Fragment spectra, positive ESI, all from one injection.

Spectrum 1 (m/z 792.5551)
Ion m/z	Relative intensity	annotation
184.0714	1000
185.0762	183
651.5316	116
146.9844	87	C4H4O4P+
652.5243	82
457.2224	81
605.5463	79	C39H73O4+
337.2715	78	C21H37O3+
186.0781	73
603.5302	64	C39H71O4+
604.5522	64
604.5137	63
104.1051	61
109.1027	61
120.9679	60	C2H2O4P+
652.5677	53	C43H74NO3+
788.5959	48
597.5111	44
124.9970	43
111.1250	42
748.4865	41	C42H71NO8P+ (loss of C3H8)
166.1655	38
279.2341	36
145.1013	34
747.4858	32
781.5308	32
Result: Composition C45H79NO8P+; not identified further. Elutes at 524 s.

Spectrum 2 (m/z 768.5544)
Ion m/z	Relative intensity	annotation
627.5339	1000	C41H71O4+
341.3031	538	C21H41O3+
628.5319	350	C40H70NO4+
184.0734	349
342.3093	189
164.0068	170
195.0007	149
203.1815	123
135.1145	118
189.1594	101
117.0716	97
629.5583	96
163.1498	93
339.2912	87
267.2595	85
119.0834	83
149.1332	80	C11H17+
137.1362	74
177.1686	70
105.0676	69
121.0966	67
185.0812	66	C9H13O4+
577.5383	65
630.5530	63
625.4696	62
133.0875	59
624.5013	59
147.1120	57
151.1543	54
578.4886	54	C32H69NO5P+
223.1376	53
311.3217	53
343.2570	52
171.1348	51
280.8974	51
645.4547	51
Result: Composition C43H79NO8P+; not identified further. Elutes at 611 s.

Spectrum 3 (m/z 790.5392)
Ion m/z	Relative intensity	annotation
184.0721	1000
164.0106	200	C4H7NO4P+
185.0753	155
120.9666	129
650.5191	104
748.4885	78	C42H71NO8P+ (loss of C3H6)
604.5416	73
649.5034	70
146.0010	69	C4H5NO3P+
195.1452	55
790.5292	51	C45H77NO8P+ (precursor)
118.0827	47
337.2909	47	C25H37+
95.0862	45	C7H11+
115.0706	44
183.8821	43
149.1364	43
341.3123	43
186.0751	42
214.1618	38
439.1395	38
Result: Composition C45H77NO8P+; not identified further. Elutes at 641 s.

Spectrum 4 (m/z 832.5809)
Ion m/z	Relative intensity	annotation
184.0734	1000
146.9828	148	C4H4O4P+
207.9988	133	C5H7NO6P+
649.5120	99
184.0378	74
832.5873	69	C48H83NO8P+ (precursor)
830.5631	63
647.5002	52
651.5322	52
773.4922	52
771.4943	49
86.0973	37
145.1088	32
745.4852	32
137.0792	29
123.1238	28
648.4686	27
575.4906	25
184.8878	25
201.1519	25
772.4912	25
829.5494	24
Result: C48H83NO8P+; most likely C48H82NO8P as [M+H]+. No structure assigned. Elutes at 793 s.

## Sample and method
Instrument: maXis
Run details: method: C18 reverse phase, ESI positive, maXis Impact HD; run type: blank
Project: Antibiotic Mice All Tissue
Tags: Antibiotics, Bile Acids, Mice tissue
